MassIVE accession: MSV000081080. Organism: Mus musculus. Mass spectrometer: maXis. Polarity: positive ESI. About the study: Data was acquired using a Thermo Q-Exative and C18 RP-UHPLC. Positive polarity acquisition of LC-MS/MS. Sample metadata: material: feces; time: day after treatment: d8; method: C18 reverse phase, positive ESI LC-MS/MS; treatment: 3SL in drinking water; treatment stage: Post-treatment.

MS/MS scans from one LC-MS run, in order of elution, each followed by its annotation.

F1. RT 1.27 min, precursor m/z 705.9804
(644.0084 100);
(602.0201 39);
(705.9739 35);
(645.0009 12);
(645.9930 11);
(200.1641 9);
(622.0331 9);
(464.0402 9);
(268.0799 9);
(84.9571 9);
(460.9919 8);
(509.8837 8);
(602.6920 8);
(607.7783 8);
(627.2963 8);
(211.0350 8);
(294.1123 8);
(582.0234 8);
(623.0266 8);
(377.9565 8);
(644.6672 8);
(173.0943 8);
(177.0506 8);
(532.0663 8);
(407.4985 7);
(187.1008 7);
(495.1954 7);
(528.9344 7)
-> Formula only (level 4): C19H22FNO20S2, [M+K]+.
Peak formulas, by exact mass: 84.9571 H2FS2+; 602.0201 C17H22FKNO17S+; 705.9739 C19H22FKNO20S2+ (precursor)

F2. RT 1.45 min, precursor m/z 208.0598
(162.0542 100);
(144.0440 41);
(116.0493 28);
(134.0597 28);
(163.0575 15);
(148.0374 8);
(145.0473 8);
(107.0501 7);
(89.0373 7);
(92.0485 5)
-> Ion C10H10NO4+, likely [M+H]+ of C10H9NO4; structure open.
Chance of each structure for C10H9NO4 [M+H]+: 2-(7-hydroxy-2-oxo-1,3-dihydroindol-3-yl)acetic acid, O=C(O)CC1C(=O)Nc2c(O)cccc21: 0.14; 2-(6-hydroxy-2-oxo-1,3-dihydroindol-3-yl)acetic acid, O=C(O)CC1C(=O)Nc2cc(O)ccc21: 0.05; 2-(5-hydroxy-2-oxo-1,3-dihydroindol-3-yl)acetic acid, O=C(O)CC1C(=O)Nc2ccc(O)cc21 (in silico): 0.03; other: 0.78
Peak formulas, by exact mass: 89.0373 C7H5+; 92.0485 C6H6N+; 107.0501 C7H7O+; 116.0493 C8H6N+ loss of C2H4O4; 134.0597 C8H8NO+ loss of C2H2O3; 144.0440 C9H6NO+ loss of CH2O2 + H2O; 162.0542 C9H8NO2+ loss of CH2O2

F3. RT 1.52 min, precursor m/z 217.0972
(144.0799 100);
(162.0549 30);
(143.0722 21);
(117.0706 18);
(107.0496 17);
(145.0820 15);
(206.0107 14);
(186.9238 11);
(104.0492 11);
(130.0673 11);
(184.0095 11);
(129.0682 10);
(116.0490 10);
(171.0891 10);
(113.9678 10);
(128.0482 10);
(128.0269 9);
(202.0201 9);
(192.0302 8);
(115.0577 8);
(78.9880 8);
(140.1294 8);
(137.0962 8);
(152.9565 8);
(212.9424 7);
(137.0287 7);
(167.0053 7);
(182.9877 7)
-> Ion C12H13N2O2+, likely [M+H]+ of C12H12N2O2; structure open.
Chance of each structure for C12H12N2O2 [M+H]+: N-[2-(1H-indol-3-yl)ethyl]-2-oxoacetamide, O=CC(=O)NCCc1c[nH]c2ccccc12: 0.10; other: 0.90
Peak formulas, by exact mass: 104.0492 C7H6N+; 107.0496 C7H7O+; 116.0490 C8H6N+; 117.0706 C9H9+; 128.0482 C9H6N+ loss of C3H7NO2; 144.0799 C10H10N+ loss of C2H3NO2; 162.0549 C9H8NO2+ loss of C3H5N

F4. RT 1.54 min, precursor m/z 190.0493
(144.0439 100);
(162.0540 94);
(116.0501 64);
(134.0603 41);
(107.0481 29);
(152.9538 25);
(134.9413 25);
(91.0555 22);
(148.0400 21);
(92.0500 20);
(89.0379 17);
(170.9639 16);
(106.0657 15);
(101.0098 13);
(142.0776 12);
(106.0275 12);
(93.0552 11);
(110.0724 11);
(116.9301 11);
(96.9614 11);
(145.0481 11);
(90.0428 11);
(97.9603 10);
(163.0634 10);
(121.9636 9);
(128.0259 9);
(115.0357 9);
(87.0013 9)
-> The ion is C10H8NO3+.
Peak formulas, by exact mass: 89.0379 C7H5+; 91.0555 C7H7+ loss of C3HNO3; 92.0500 C6H6N+ loss of C4H2O3; 106.0275 C6H4NO+ loss of C4H4O2; 106.0657 C7H8N+ loss of C3O3; 107.0481 C7H7O+ loss of C3HNO2; 116.0501 C8H6N+ loss of C2H2O3; 134.0603 C8H8NO+ loss of C2O2; 144.0439 C9H6NO+ loss of CH2O2; 148.0400 C8H6NO2+ loss of C2H2O; 162.0540 C9H8NO2+ loss of CO

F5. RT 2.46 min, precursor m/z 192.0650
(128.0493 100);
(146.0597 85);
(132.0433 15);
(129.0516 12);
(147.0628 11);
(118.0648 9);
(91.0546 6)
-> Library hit: (2-oxo-2,3-dihydro-1H-indol-3-yl)acetic acid; C10H9NO3; [M+H]+; O=C(O)CC1C(O)=Nc2ccccc21. The spectrum does not separate it from 2-oxo-1,2,3,4-tetrahydroquinoline-4-carboxylic acid (O=C1CC(C(=O)O)c2ccccc2N1).
Peak formulas, by exact mass: 91.0546 C7H7+; 118.0648 C8H8N+ loss of C2H2O3; 128.0493 C9H6N+ loss of CH2O2 + H2O; 132.0433 C8H6NO+ loss of C2H4O2; 146.0597 C9H8NO+ loss of CH2O2

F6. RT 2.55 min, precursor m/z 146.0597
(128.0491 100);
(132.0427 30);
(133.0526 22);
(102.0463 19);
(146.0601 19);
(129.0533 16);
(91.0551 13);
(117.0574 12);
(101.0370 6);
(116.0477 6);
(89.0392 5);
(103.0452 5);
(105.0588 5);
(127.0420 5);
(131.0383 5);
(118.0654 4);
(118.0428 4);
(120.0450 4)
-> The ion is C9H8NO+. May be an in-source fragment.
Peak formulas, by exact mass: 89.0392 C7H5+ loss of C2H3NO; 91.0551 C7H7+ loss of C2HNO; 118.0654 C8H8N+ loss of CO; 120.0450 C7H6NO+ loss of C2H2; 128.0491 C9H6N+ loss of H2O; 146.0601 C9H8NO+ (precursor)

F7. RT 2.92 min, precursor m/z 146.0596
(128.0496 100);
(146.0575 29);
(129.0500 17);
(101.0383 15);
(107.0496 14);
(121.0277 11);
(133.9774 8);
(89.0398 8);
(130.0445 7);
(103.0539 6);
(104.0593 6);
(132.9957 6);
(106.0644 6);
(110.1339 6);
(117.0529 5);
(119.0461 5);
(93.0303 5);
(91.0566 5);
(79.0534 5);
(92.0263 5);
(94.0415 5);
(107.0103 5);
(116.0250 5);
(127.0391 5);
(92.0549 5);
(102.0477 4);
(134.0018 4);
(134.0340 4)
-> The ion is C9H8NO+.
Peak formulas, by exact mass: 79.0534 C6H7+ loss of C3HNO; 89.0398 C7H5+ loss of C2H3NO; 101.0383 C8H5+ loss of CH3NO; 103.0539 C8H7+ loss of HNCO; 107.0496 C7H7O+ loss of C2HN; 128.0496 C9H6N+ loss of H2O

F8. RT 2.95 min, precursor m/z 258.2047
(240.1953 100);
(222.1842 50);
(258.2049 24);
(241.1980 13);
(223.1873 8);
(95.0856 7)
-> Ion C14H28NO3+, likely [M+H]+ of C14H27NO3; structure open.
Chance of each structure for C14H27NO3 [M+H]+: CC1NC(CCCCCCCC(=O)O)CCC1O: 0.21; other: 0.79
Peak formulas, by exact mass: 95.0856 C7H11+; 222.1842 C14H24NO+ loss of 2 H2O; 240.1953 C14H26NO2+ loss of H2O; 258.2049 C14H28NO3+ (precursor)

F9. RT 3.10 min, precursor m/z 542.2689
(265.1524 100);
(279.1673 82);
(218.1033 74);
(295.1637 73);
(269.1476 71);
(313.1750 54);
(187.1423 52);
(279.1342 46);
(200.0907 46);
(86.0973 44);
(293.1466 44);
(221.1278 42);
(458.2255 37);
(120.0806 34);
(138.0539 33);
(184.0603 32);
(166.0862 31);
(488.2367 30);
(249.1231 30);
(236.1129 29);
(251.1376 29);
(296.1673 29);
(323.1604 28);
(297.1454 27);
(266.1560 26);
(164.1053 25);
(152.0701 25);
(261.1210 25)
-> Ion C25H40N3O10+, likely [M+H]+ of C25H39N3O10; structure open.
Chance of each structure for C25H39N3O10 [M+H]+: CC(C)CC(NC(=O)C(NCC(=O)C(O)C(O)C(O)CO)C(C)O)C(=O)NC(Cc1ccccc1)C(=O)O (in silico): 0.18; CCC(C)C(NC(=O)C(NCC(=O)C(O)C(O)C(O)CO)C(C)O)C(=O)NC(Cc1ccccc1)C(=O)O (in silico): 0.03; other: 0.79
Peak formulas, by exact mass: 86.0973 C5H12N+; 120.0806 C8H10N+; 138.0539 C7H8NO2+; 152.0701 C8H10NO2+; 166.0862 C9H12NO2+; 184.0603 C8H10NO4+; 200.0907 C9H14NO4+; 218.1033 C9H16NO5+; 221.1278 C12H17N2O2+; 236.1129 C9H18NO6+; 249.1231 C13H17N2O3+; 251.1376 C13H19N2O3+; 269.1476 C13H21N2O4+; 279.1342 C14H19N2O4+; 295.1637 C15H23N2O4+; 297.1454 C14H21N2O5+; 313.1750 C15H25N2O5+; 323.1604 C16H23N2O5+; 488.2367 C25H34N3O7+ loss of 3 H2O

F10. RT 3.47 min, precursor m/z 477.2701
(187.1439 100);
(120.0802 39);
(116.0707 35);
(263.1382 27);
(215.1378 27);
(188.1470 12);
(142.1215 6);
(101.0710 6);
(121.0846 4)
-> Ion C24H37N4O6+, likely [M+H]+ of C24H36N4O6; structure open. Class: Polypeptides.
Chance of each structure for C24H36N4O6 [M+H]+: CCC(C)C(NC(=O)C(N)C(C)O)C(=O)NC(Cc1ccccc1)C(=O)N1CCCC1C(=O)O (in silico): 0.13; CC(C)CC(NC(=O)C(N)C(C)O)C(=O)NC(Cc1ccccc1)C(=O)N1CCCC1C(=O)O (in silico): 0.08; other: 0.79
Peak formulas, by exact mass: 101.0710 C4H9N2O+; 116.0707 C5H10NO2+; 120.0802 C8H10N+; 187.1439 C9H19N2O2+; 215.1378 C10H19N2O3+; 263.1382 C14H19N2O3+

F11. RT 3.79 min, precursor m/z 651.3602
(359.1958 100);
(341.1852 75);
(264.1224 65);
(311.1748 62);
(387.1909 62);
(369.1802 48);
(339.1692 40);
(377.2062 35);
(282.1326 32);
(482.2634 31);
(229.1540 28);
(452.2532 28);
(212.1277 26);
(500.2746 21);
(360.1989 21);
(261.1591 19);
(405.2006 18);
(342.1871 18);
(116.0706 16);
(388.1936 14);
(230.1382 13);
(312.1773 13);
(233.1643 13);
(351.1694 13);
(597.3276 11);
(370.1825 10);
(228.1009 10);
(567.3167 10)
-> Ion C32H51N4O10+, likely [M+H]+ of C32H50N4O10; structure open.
Chance of each structure for C32H50N4O10 [M+H]+: CC(C)CC(NC(=O)C(Cc1ccccc1)NCC(=O)C(O)C(O)C(O)CO)C(=O)NC(CC(C)C)C(=O)N1CCCC1C(=O)O (in silico): 0.18; other: 0.82
Peak formulas, by exact mass: 116.0706 C5H10NO2+; 212.1277 C11H18NO3+; 228.1009 C14H14NO2+; 229.1540 C11H21N2O3+; 230.1382 C11H20NO4+; 233.1643 C14H21N2O+; 261.1591 C15H21N2O2+; 264.1224 C14H18NO4+; 282.1326 C14H20NO5+; 311.1748 C19H23N2O2+; 339.1692 C20H23N2O3+; 341.1852 C20H25N2O3+; 351.1694 C21H23N2O3+; 359.1958 C20H27N2O4+; 369.1802 C21H25N2O4+; 377.2062 C20H29N2O5+; 387.1909 C21H27N2O5+; 500.2746 C27H38N3O6+; 597.3276 C32H45N4O7+ loss of 3 H2O

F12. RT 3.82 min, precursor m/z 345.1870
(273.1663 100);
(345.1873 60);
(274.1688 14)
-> Ion C15H30NaO7+, likely [M+Na]+ of C15H30O7; structure open.
Chance of each structure for C15H30O7 [M+Na]+: CC(O)COC(C)COC(C)COC(C)COCCC(=O)O: 0.22; CC(O)COC(C)COC(C)COC(C)COC(C)C(=O)O (in silico): 0.12; CCCCOCCOCCOCCOCCOCCC(=O)O: 0.07; other: 0.59
Peak formulas, by exact mass: 273.1663 C12H26NaO5+ loss of C3H4O2; 345.1873 C15H30NaO7+ (precursor)

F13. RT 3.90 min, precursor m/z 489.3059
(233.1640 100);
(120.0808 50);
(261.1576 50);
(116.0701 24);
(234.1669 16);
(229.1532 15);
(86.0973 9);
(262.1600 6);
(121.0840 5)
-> Ion C26H41N4O5+, likely [M+H]+ of C26H40N4O5; structure open.
Peak formulas, by exact mass: 86.0973 C5H12N+; 116.0701 C5H10NO2+; 120.0808 C8H10N+; 229.1532 C11H21N2O3+; 233.1640 C14H21N2O+

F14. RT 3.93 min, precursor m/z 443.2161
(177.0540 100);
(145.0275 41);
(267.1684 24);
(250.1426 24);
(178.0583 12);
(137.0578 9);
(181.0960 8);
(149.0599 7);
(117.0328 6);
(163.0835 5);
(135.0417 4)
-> The ion is C24H31N2O6+.
Peak formulas, by exact mass: 117.0328 C8H5O+; 145.0275 C9H5O2+; 149.0599 C9H9O2+; 177.0540 C10H9O3+; 181.0960 C9H13N2O2+; 250.1426 C14H20NO3+; 267.1684 C14H23N2O3+

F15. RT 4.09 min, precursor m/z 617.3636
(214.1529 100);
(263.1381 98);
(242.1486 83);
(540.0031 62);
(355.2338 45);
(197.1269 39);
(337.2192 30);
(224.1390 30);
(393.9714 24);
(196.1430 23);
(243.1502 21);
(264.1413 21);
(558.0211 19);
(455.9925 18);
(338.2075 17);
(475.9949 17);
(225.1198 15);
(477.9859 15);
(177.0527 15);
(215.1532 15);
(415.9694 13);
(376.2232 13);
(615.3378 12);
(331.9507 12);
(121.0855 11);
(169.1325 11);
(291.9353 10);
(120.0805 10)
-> Ion C31H49N6O7+, likely [M+H]+ of C31H48N6O7; structure open. Class: Polypeptides.
Peak formulas, by exact mass: 120.0805 C8H10N+; 121.0855 C5H13O3+; 169.1325 C9H17N2O+; 177.0527 C6H5N6O+; 215.1532 C14H19N2+; 224.1390 C11H18N3O2+; 225.1198 C6H17N4O5+; 263.1381 C14H19N2O3+; 338.2075 C17H28N3O4+; 355.2338 C17H31N4O4+; 376.2232 C20H30N3O4+

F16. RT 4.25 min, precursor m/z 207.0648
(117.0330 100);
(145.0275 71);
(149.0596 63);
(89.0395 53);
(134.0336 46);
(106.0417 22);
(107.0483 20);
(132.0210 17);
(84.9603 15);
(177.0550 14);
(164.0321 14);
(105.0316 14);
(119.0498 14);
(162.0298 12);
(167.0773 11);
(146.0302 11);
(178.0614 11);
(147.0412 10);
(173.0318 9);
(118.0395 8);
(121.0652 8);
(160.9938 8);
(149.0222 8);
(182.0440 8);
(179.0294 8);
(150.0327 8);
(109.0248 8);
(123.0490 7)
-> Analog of IsoFerulic acid (COc1ccc(C=CC(=O)O)cc1O); mass difference +12.0000, +C. (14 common, 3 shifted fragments) That gives C11H10O4 ([M+H]+). The formula is firmer than the structure.
Peak formulas, by exact mass: 89.0395 C7H5+; 107.0483 C7H7O+; 117.0330 C8H5O+ loss of C3H6O3; 119.0498 C8H7O+ loss of C3H4O3; 121.0652 C8H9O+ loss of C3H2O3; 145.0275 C9H5O2+ loss of C2H6O2; 149.0596 C9H9O2+ loss of C2H2O2; 177.0550 C10H9O3+ loss of CH2O

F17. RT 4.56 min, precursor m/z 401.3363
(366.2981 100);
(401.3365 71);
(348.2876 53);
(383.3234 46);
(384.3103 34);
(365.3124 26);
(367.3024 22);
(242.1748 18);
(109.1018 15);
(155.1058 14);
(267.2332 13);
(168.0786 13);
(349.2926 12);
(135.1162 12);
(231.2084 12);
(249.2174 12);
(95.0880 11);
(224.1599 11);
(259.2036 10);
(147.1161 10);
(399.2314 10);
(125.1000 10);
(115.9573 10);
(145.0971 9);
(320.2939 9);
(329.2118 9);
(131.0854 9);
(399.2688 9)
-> Ion C22H45N2O4+, likely [M+H]+ of C22H44N2O4; structure open.
Peak formulas, by exact mass: 109.1018 C8H13+; 131.0854 C10H11+; 135.1162 C10H15+; 145.0971 C6H13N2O2+; 147.1161 C11H15+; 155.1058 C9H15O2+; 231.2084 C12H27N2O2+; 242.1748 C13H24NO3+; 249.2174 C12H29N2O3+; 259.2036 C13H27N2O3+; 267.2332 C17H31O2+; 320.2939 C21H38NO+ loss of CH7NO3; 348.2876 C22H38NO2+ loss of 2 H2O + NH3; 366.2981 C22H40NO3+ loss of H2O + NH3; 384.3103 C22H42NO4+ loss of NH3; 401.3365 C22H45N2O4+ (precursor)

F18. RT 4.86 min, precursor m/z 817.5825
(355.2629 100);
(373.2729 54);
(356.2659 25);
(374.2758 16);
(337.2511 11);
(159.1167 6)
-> The ion is C48H81O10+.
Chance of each structure for C24H40O5 [2M+H]+: cholic acid, CC(CCC(=O)O)C1CCC2C3C(O)CC4CC(O)CCC4(C)C3CC(O)C12C: 0.30; other: 0.70
Peak formulas, by exact mass: 159.1167 C12H15+; 337.2511 C24H33O+; 355.2629 C24H35O2+; 373.2729 C24H37O3+

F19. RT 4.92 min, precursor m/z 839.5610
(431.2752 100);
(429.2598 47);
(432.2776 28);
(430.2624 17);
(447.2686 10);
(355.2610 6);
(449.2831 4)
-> The ion is C48H80NaO10+.

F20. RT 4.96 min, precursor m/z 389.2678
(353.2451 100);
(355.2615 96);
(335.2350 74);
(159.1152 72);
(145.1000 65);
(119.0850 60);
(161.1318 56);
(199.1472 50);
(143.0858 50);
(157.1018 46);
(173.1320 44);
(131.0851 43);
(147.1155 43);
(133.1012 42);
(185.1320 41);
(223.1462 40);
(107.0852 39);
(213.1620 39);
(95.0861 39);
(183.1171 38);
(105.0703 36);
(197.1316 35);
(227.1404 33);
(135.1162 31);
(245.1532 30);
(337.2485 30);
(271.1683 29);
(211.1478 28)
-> The ion is C24H37O4+. Class: Steroids and steroid derivatives.
Peak formulas, by exact mass: 95.0861 C7H11+; 105.0703 C8H9+; 107.0852 C8H11+; 119.0850 C9H11+; 131.0851 C10H11+; 133.1012 C10H13+; 135.1162 C10H15+; 143.0858 C11H11+; 145.1000 C11H13+; 147.1155 C11H15+; 157.1018 C12H13+; 161.1318 C12H17+; 173.1320 C13H17+; 183.1171 C14H15+; 185.1320 C14H17+; 197.1316 C15H17+; 199.1472 C15H19+; 211.1478 C16H19+; 213.1620 C16H21+; 245.1532 C16H21O2+; 271.1683 C18H23O2+; 335.2350 C24H31O+ loss of 3 H2O; 353.2451 C24H33O2+ loss of 2 H2O

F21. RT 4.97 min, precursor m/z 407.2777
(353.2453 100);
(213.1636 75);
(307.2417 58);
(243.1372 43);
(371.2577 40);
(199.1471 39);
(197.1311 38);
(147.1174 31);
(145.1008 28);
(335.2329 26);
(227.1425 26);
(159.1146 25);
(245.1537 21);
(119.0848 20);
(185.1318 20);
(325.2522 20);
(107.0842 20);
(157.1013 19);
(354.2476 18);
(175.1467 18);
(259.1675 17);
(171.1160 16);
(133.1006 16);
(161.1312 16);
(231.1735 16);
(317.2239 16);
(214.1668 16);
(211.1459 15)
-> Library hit: 3-alpha-7-beta-12-keto; C24H38O5; [M+H]+; CC(CCC(=O)O)C1CCC2C3C(O)CC4CC(O)CCC4(C)C3CC(=O)C12C. Isomers are not excluded.
Peak formulas, by exact mass: 107.0842 C8H11+; 119.0848 C9H11+; 133.1006 C10H13+; 145.1008 C11H13+; 147.1174 C11H15+; 157.1013 C12H13+; 161.1312 C12H17+; 171.1160 C13H15+; 175.1467 C13H19+; 185.1318 C14H17+; 197.1311 C15H17+; 199.1471 C15H19+; 213.1636 C16H21+; 231.1735 C16H23O+; 245.1537 C16H21O2+; 259.1675 C17H23O2+; 307.2417 C23H31+; 317.2239 C24H29+ loss of H10O5; 325.2522 C23H33O+ loss of CH6O4; 353.2453 C24H33O2+ loss of 3 H2O; 371.2577 C24H35O3+ loss of 2 H2O

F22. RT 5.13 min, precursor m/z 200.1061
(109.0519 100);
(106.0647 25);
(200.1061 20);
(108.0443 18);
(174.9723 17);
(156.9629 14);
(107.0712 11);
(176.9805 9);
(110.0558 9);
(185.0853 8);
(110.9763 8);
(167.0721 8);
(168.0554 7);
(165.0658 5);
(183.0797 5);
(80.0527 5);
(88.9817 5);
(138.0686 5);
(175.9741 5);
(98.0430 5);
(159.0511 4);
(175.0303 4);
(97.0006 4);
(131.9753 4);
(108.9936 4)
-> Ion C13H14NO+, likely [M+H]+ of C13H13NO; structure open.
Chance of each structure for C13H13NO [M+H]+: p-(p-Toluidino)phenol, Cc1ccc(Nc2ccc(O)cc2)cc1: 0.16; other: 0.84
Peak formulas, by exact mass: 106.0647 C7H8N+ loss of C6H6O; 108.0443 C6H6NO+ loss of C7H8; 183.0797 C13H11O+ loss of NH3; 200.1061 C13H14NO+ (precursor)
